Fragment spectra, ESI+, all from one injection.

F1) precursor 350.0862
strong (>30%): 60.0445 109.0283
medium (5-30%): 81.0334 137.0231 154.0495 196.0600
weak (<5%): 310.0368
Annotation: Best ion formula, uncertain: C16H16NO8+. (p = 0.51). Retention time: 39 s.
Peaks: 196.0600 C9H10NO4+ loss of C7H6O4; 154.0495 C7H8NO3+ loss of C9H8O5; 137.0231 C7H5O3+; 109.0283 C6H5O2+; 81.0334 C5H5O+; 60.0445 C2H6NO+

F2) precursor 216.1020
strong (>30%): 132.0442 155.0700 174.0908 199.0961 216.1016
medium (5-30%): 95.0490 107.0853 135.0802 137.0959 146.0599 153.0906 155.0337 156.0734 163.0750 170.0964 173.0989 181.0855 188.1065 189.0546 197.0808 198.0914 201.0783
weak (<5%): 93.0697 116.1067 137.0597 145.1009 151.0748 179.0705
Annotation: Ion formula C13H14NO2+; adduct and structure open. (p = 0.99). Retention time: 138 s.
Peaks: 216.1016 C13H14NO2+ precursor; 198.0914 C13H12NO+ loss of H2O; 188.1065 C12H14NO+ loss of CO; 174.0908 C11H12NO+ loss of C2H2O; 170.0964 C12H12N+ loss of CH2O2; 163.0750 C10H11O2+ loss of C3H3N; 151.0748 C9H11O2+ loss of C4H3N; 146.0599 C9H8NO+ loss of C4H6O; 145.1009 C11H13+ loss of C2HNO2; 137.0597 C8H9O2+ loss of C5H5N; 135.0802 C9H11O+ loss of C4H3NO; 132.0442 C8H6NO+ loss of C5H8O; 107.0853 C8H11+ loss of C5H3NO2; 95.0490 C6H7O+ loss of C7H7NO; 93.0697 C7H9+ loss of C6H5NO2

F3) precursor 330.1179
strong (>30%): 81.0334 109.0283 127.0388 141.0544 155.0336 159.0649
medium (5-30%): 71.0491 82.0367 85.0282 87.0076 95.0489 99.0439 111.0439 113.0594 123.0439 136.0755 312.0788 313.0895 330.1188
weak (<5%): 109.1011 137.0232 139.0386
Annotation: Ion formula C14H20NO8+; adduct and structure open. (p = 1.00). Retention time: 154 s.
Peaks: 330.1188 C14H20NO8+ precursor; 159.0649 C7H11O4+ loss of C7H9NO4; 155.0336 C7H7O4+ loss of C7H13NO4; 141.0544 C7H9O3+ loss of C7H11NO5; 139.0386 C7H7O3+ loss of C7H13NO5; 137.0232 C7H5O3+ loss of C7H15NO5; 127.0388 C6H7O3+; 123.0439 C7H7O2+; 113.0594 C6H9O2+; 111.0439 C6H7O2+; 109.1011 C8H13+; 109.0283 C6H5O2+; 99.0439 C5H7O2+; 95.0489 C6H7O+; 87.0076 C3H3O3+; 85.0282 C4H5O2+; 81.0334 C5H5O+; 71.0491 C4H7O+

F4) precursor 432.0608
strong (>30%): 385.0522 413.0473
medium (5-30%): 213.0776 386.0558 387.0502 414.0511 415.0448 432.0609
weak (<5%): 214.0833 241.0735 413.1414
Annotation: No annotation. Retention time: 124 s.

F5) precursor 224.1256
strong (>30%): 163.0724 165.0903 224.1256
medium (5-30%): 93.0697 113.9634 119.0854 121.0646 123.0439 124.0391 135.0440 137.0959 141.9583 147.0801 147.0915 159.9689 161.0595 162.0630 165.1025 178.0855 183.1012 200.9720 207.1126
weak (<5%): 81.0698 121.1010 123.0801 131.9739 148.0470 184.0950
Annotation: Ion formula C10H19NNaO3+; adduct and structure open. Another ion of the same compound would help confirm this. (p = 0.90). Retention time: 154 s.
Peaks: 224.1256 C10H19NNaO3+ precursor; 184.0950 C7H15NNaO3+ loss of C3H4; 183.1012 C10H15O3+ loss of H4NNa; 165.0903 C10H13O2+ loss of H6NNaO; 163.0724 C8H12NaO2+ loss of C2H7NO; 147.0801 C10H11O+ loss of H8NNaO2; 137.0959 C9H13O+ loss of CH6NNaO2; 123.0801 C8H11O+ loss of C2H8NNaO2; 123.0439 C7H7O2+ loss of C3H12NNaO; 121.1010 C9H13+ loss of CH6NNaO3; 121.0646 C8H9O+ loss of C2H10NNaO2; 119.0854 C9H11+ loss of CH8NNaO3; 93.0697 C7H9+ loss of C3H10NNaO3; 81.0698 C6H9+ loss of C4H10NNaO3

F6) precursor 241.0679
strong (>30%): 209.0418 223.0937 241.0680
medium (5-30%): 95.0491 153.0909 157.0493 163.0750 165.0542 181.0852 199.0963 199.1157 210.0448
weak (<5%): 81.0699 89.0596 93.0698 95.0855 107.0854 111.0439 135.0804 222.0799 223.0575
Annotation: Ion C9H14NaO6+, likely [M+Na]+ of C9H14O6; structure open. (p = 0.92). Retention time: 55 s.
Peaks: 241.0680 C9H14NaO6+ precursor; 223.0575 C9H12NaO5+ loss of H2O; 209.0418 C8H10NaO5+ loss of CH4O; 165.0542 C9H9O3+ loss of H5NaO3; 157.0493 C7H9O4+ loss of C2H5NaO2; 111.0439 C6H7O2+ loss of C3H7NaO4; 95.0855 C7H11+ loss of C2H3NaO6; 95.0491 C6H7O+ loss of C3H7NaO5; 93.0698 C7H9+ loss of C2H5NaO6; 89.0596 C4H9O2+ loss of C5H5NaO4; 81.0699 C6H9+ loss of C3H5NaO6

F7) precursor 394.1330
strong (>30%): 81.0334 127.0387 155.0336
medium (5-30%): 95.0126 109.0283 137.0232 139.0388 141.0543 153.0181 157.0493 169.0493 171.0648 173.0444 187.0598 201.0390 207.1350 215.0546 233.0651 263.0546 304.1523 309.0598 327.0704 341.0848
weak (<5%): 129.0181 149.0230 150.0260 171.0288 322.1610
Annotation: Ion formula C15H24NO11+; adduct and structure open. (p = 1.00). Retention time: 48 s.
Peaks: 327.0704 C14H15O9+ loss of CH9NO2; 309.0598 C14H13O8+ loss of CH11NO3; 263.0546 C13H11O6+ loss of C2H13NO5; 233.0651 C9H13O7+ loss of C6H11NO4; 215.0546 C9H11O6+ loss of C6H13NO5; 201.0390 C8H9O6+ loss of C7H15NO5; 187.0598 C8H11O5+; 173.0444 C7H9O5+; 171.0648 C8H11O4+; 171.0288 C7H7O5+; 169.0493 C8H9O4+; 157.0493 C7H9O4+; 155.0336 C7H7O4+; 153.0181 C7H5O4+; 149.0230 C8H5O3+; 141.0543 C7H9O3+; 139.0388 C7H7O3+; 137.0232 C7H5O3+; 129.0181 C5H5O4+; 127.0387 C6H7O3+; 109.0283 C6H5O2+; 95.0126 C5H3O2+; 81.0334 C5H5O+

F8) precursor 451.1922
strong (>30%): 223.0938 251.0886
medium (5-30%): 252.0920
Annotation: Ion C21H32NaO9+, likely [M+Na]+ of C21H32O9; structure open. (p = 0.91). Retention time: 95 s.
Peaks: 251.0886 C11H16NaO5+; 223.0938 C10H16NaO4+

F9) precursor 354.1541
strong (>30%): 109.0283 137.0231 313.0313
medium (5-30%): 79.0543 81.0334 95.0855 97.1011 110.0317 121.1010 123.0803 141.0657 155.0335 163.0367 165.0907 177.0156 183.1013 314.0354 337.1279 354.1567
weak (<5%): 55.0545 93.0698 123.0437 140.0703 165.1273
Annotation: Ion C17H24NO7+, likely [M+NH4]+ of C17H20O7; structure open. (p = 0.96). Retention time: 41 s.
Peaks: 354.1567 C17H24NO7+ precursor; 337.1279 C17H21O7+ loss of NH3; 183.1013 C10H15O3+ loss of C7H9NO4; 165.1273 C11H17O+ loss of C6H7NO6; 165.0907 C10H13O2+ loss of C7H11NO5; 155.0335 C7H7O4+ loss of C10H17NO3; 137.0231 C7H5O3+; 123.0803 C8H11O+; 123.0437 C7H7O2+; 121.1010 C9H13+; 109.0283 C6H5O2+; 97.1011 C7H13+; 95.0855 C7H11+; 93.0698 C7H9+; 81.0334 C5H5O+; 79.0543 C6H7+; 55.0545 C4H7+

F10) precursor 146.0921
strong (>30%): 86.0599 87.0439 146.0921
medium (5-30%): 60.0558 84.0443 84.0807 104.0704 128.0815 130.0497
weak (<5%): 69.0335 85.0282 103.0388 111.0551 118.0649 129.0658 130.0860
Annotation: C5H11N3O2, [M+H]+: 4-guanidinobutanoic acid or an isomer (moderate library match). N=C(N)NCCCC(=O)O. Belongs to Organic acids and derivatives > Carboxylic acids and derivatives. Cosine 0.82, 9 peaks. Retention time: 19 s.
Peaks: 146.0921 C5H12N3O2+ precursor; 129.0658 C5H9N2O2+ loss of NH3; 128.0815 C5H10N3O+ loss of H2O; 111.0551 C5H7N2O+ loss of H2O + NH3; 104.0704 C4H10NO2+ loss of CH2N2; 87.0439 C4H7O2+ loss of CH5N3; 86.0599 C4H8NO+ loss of CH4N2O; 69.0335 C4H5O+ loss of CH7N3O

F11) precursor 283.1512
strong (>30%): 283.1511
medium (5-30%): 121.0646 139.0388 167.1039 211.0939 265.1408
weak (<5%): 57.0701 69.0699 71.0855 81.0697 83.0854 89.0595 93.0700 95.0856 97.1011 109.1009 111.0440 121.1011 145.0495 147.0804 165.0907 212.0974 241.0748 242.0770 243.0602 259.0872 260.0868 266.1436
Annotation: Ion C13H24NaO5+, likely [M+Na]+ of C13H24O5; structure open. (p = 0.97). Retention time: 155 s.
Peaks: 283.1511 C13H24NaO5+ precursor; 265.1408 C13H22NaO4+ loss of H2O; 211.0939 C9H16NaO4+ loss of C4H8O; 167.1039 C8H16NaO2+ loss of C5H8O3; 165.0907 C10H13O2+ loss of C3H11NaO3; 147.0804 C10H11O+ loss of C3H13NaO4; 145.0495 C6H9O4+ loss of C7H15NaO; 139.0388 C7H7O3+ loss of C6H17NaO2; 121.1011 C9H13+ loss of C4H11NaO5; 121.0646 C8H9O+ loss of C5H15NaO4; 111.0440 C6H7O2+ loss of C7H17NaO3; 109.1009 C8H13+ loss of C5H11NaO5; 97.1011 C7H13+ loss of C6H11NaO5; 95.0856 C7H11+ loss of C6H13NaO5; 93.0700 C7H9+ loss of C6H15NaO5; 89.0595 C4H9O2+ loss of C9H15NaO3; 83.0854 C6H11+; 81.0697 C6H9+; 71.0855 C5H11+; 69.0699 C5H9+; 57.0701 C4H9+

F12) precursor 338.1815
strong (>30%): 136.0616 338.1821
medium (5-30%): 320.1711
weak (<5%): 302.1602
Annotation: Ion C15H24N5O4+, likely [M+H]+ of C15H23N5O4; structure open. (p = 0.96). Retention time: 156 s.
Peaks: 338.1821 C15H24N5O4+ precursor; 320.1711 C15H22N5O3+ loss of H2O; 302.1602 C15H20N5O2+ loss of 2 H2O; 136.0616 C5H6N5+

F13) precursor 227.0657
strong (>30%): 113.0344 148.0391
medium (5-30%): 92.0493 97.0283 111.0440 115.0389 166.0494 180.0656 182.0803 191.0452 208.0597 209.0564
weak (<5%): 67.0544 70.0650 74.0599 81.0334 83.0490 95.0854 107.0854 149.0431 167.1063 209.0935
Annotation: Ion C9H11N2O5+, likely [M+H]+ of C9H10N2O5; structure open. (p = 0.74). Retention time: 24 s.
Peaks: 191.0452 C9H7N2O3+ loss of 2 H2O; 166.0494 C8H8NO3+ loss of CH3NO2; 148.0391 C8H6NO2+ loss of CH5NO3; 113.0344 C4H5N2O2+ loss of C5H6O3; 111.0440 C6H7O2+ loss of C3H4N2O3; 107.0854 C8H11+ loss of CN2O5; 97.0283 C5H5O2+ loss of C4H6N2O3; 95.0854 C7H11+ loss of C2N2O5; 92.0493 C6H6N+ loss of C3H5NO5; 83.0490 C5H7O+ loss of C4H4N2O4; 81.0334 C5H5O+ loss of C4H6N2O4; 74.0599 C3H8NO+ loss of C6H3NO4; 70.0650 C4H8N+ loss of C5H3NO5; 67.0544 C5H7+ loss of C4H4N2O5
Candidates for C9H10N2O5 [M+H]+, with the chance of each: 16% O=c1ccn(C2=CC(O)C(CO)O2)c(=O)[nH]1; 12% O=c1ccn(C2OC(CO)=CC2O)c(=O)[nH]1; 4% O=c1ccn2c(n1)OCC1OC2C(O)C1O; 3% O=c1ccn2c(n1)OC1C(CO)OC2C1O; 65% something else

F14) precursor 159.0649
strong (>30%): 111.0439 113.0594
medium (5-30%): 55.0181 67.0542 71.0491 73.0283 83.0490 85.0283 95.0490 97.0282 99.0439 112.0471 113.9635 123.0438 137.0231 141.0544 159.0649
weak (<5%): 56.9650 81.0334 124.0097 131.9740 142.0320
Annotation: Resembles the [M+H-H2O]+ spectrum of Quinic acid (O=C(O)C1(O)CC(O)C(O)C(O)C1, m/z 175.0601); the precursor differs by -O. That gives C7H11O4+. The scaffold is a hypothesis. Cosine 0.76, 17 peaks. Retention time: 27 s.
Peaks: 159.0649 C7H11O4+ precursor; 141.0544 C7H9O3+ loss of H2O; 123.0438 C7H7O2+ loss of 2 H2O; 113.0594 C6H9O2+ loss of CH2O2; 111.0439 C6H7O2+ loss of CH4O2; 99.0439 C5H7O2+ loss of C2H4O2; 97.0282 C5H5O2+ loss of C2H6O2; 95.0490 C6H7O+ loss of CH2O2 + H2O; 85.0283 C4H5O2+ loss of C3H6O2; 83.0490 C5H7O+ loss of C2H4O3; 81.0334 C5H5O+ loss of C2H6O3; 71.0491 C4H7O+ loss of C3H4O3; 67.0542 C5H7+ loss of C2H4O4; 55.0181 C3H3O+ loss of C4H8O3

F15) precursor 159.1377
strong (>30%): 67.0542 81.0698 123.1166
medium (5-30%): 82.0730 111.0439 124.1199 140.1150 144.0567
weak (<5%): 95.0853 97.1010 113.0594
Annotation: Ion C9H19O2+, likely [M+H]+ of C9H18O2; structure open. (p = 0.99). Retention time: 159 s.
Peaks: 123.1166 C9H15+ loss of 2 H2O; 97.1010 C7H13+ loss of C2H6O2; 95.0853 C7H11+ loss of C2H8O2; 81.0698 C6H9+ loss of C3H10O2; 67.0542 C5H7+ loss of C4H12O2

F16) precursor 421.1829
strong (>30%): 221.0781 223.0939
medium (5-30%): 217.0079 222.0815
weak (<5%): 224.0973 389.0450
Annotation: Ion C20H30NaO8+, likely [M+Na]+ of C20H30O8; structure open. Likely class: Macrolides and analogues. (p = 0.94). Retention time: 45 s.
Peaks: 223.0939 C10H16NaO4+ loss of C10H14O4; 221.0781 C10H14NaO4+
Candidates for C20H30O8 [M+Na]+, with the chance of each: 17% CC(O)CC1CCC(=O)C=CC(=O)OC(CC(C)O)CCC(O)C=CC(=O)O1 (in silico); 83% something else

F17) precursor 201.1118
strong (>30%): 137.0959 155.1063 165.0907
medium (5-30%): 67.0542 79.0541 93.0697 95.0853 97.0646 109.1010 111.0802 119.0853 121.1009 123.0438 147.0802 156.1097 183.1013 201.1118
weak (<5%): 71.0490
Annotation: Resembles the [M+H-H2O]+ spectrum of Sebacic acid (O=C(O)CCCCCCCCC(=O)O, m/z 185.1172); the precursor differs by +O. That gives C10H17O4+. Treat the relationship as a lead only. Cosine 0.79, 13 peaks. Retention time: 151 s.
Peaks: 201.1118 C10H17O4+ precursor; 183.1013 C10H15O3+ loss of H2O; 165.0907 C10H13O2+ loss of 2 H2O; 155.1063 C9H15O2+ loss of CH2O2; 147.0802 C10H11O+ loss of 3 H2O; 137.0959 C9H13O+ loss of CH2O2 + H2O; 121.1009 C9H13+ loss of CH4O4; 119.0853 C9H11+ loss of CH6O4; 111.0802 C7H11O+ loss of C3H6O3; 97.0646 C6H9O+ loss of C4H8O3; 95.0853 C7H11+ loss of C3H6O4; 93.0697 C7H9+ loss of C3H8O4; 79.0541 C6H7+ loss of C4H10O4; 67.0542 C5H7+ loss of C5H10O4

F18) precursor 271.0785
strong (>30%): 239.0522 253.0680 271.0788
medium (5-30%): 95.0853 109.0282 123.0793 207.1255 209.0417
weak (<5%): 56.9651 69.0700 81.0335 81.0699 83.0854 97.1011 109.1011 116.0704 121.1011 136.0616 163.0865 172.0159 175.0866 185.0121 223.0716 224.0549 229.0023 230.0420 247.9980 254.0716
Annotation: Ion C10H16NaO7+, likely [M+Na]+ of C10H16O7; structure open. (p = 0.93). Retention time: 37 s.
Peaks: 271.0788 C10H16NaO7+ precursor; 253.0680 C10H14NaO6+ loss of H2O; 239.0522 C9H12NaO6+ loss of CH4O; 209.0417 C8H10NaO5+ loss of C2H6O2; 123.0793 C8H11O+ loss of C2H5NaO6; 109.1011 C8H13+ loss of C2H3NaO7; 109.0282 C6H5O2+ loss of C4H11NaO5; 97.1011 C7H13+ loss of C3H3NaO7; 95.0853 C7H11+ loss of C3H5NaO7; 83.0854 C6H11+ loss of C4H5NaO7; 81.0699 C6H9+ loss of C4H7NaO7; 81.0335 C5H5O+ loss of C5H11NaO6; 69.0700 C5H9+

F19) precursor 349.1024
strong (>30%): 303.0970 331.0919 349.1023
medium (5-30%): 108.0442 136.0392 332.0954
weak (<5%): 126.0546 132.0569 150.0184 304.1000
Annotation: Ion formula C16H17N2O7+; adduct and structure open. (p = 0.99). Retention time: 105 s.
Peaks: 349.1023 C16H17N2O7+ precursor; 331.0919 C16H15N2O6+ loss of H2O; 303.0970 C15H15N2O5+ loss of CH2O2; 150.0184 C7H4NO3+ loss of C9H13NO4; 136.0392 C7H6NO2+; 126.0546 C6H8NO2+; 108.0442 C6H6NO+

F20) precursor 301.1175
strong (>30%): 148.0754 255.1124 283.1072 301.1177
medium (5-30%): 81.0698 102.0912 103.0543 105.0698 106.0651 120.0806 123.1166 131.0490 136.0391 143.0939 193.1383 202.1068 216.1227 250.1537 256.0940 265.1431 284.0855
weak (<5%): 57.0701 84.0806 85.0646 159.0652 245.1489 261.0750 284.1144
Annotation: Ion formula C16H17N2O4+; adduct and structure open. (p = 1.00). Retention time: 155 s.
Peaks: 301.1177 C16H17N2O4+ precursor; 283.1072 C16H15N2O3+ loss of H2O; 255.1124 C15H15N2O2+ loss of CH2O2; 159.0652 C7H11O4+ loss of C9H6N2; 148.0754 C9H10NO+ loss of C7H7NO3; 136.0391 C7H6NO2+ loss of C9H11NO2; 131.0490 C9H7O+ loss of C7H10N2O3; 120.0806 C8H10N+ loss of C8H7NO4; 106.0651 C7H8N+ loss of C9H9NO4; 105.0698 C8H9+ loss of C8H8N2O4; 103.0543 C8H7+ loss of C8H10N2O4; 85.0646 C5H9O+; 84.0806 C5H10N+; 81.0698 C6H9+; 57.0701 C4H9+

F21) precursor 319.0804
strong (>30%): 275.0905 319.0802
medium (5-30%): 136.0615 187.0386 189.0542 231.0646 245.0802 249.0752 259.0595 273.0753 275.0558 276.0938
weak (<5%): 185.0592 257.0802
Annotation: Ion C16H15O7+, likely [M+H]+ of C16H14O7; structure open. (p = 0.89). Retention time: 161 s.
Peaks: 319.0802 C16H15O7+ precursor; 275.0905 C15H15O5+ loss of CO2; 273.0753 C15H13O5+ loss of CH2O2; 259.0595 C14H11O5+ loss of C2H4O2; 257.0802 C15H13O4+ loss of CH2O3; 249.0752 C13H13O5+ loss of C3H2O2; 245.0802 C14H13O4+ loss of C2H2O3; 231.0646 C13H11O4+ loss of C3H4O3; 189.0542 C11H9O3+ loss of C5H6O4; 187.0386 C11H7O3+ loss of C5H8O4; 185.0592 C12H9O2+ loss of C4H6O5

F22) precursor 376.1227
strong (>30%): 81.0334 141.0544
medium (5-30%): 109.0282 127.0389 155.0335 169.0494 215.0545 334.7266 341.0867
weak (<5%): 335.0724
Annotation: Ion C15H22NO10+, likely [M+NH4]+ of C15H18O10; structure open. (p = 0.85). Retention time: 167 s.
Peaks: 341.0867 C15H17O9+ loss of H2O + NH3; 215.0545 C9H11O6+ loss of C6H11NO4; 169.0494 C8H9O4+; 155.0335 C7H7O4+; 141.0544 C7H9O3+; 127.0389 C6H7O3+; 109.0282 C6H5O2+; 81.0334 C5H5O+

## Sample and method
Source: Alternaria
Acquired on: Q Exactive
Sample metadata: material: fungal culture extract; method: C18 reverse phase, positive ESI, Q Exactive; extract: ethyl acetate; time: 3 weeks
Study: Chemical and Genetic Fungal Diversity
Keywords: LCMS, ALTERNARIA
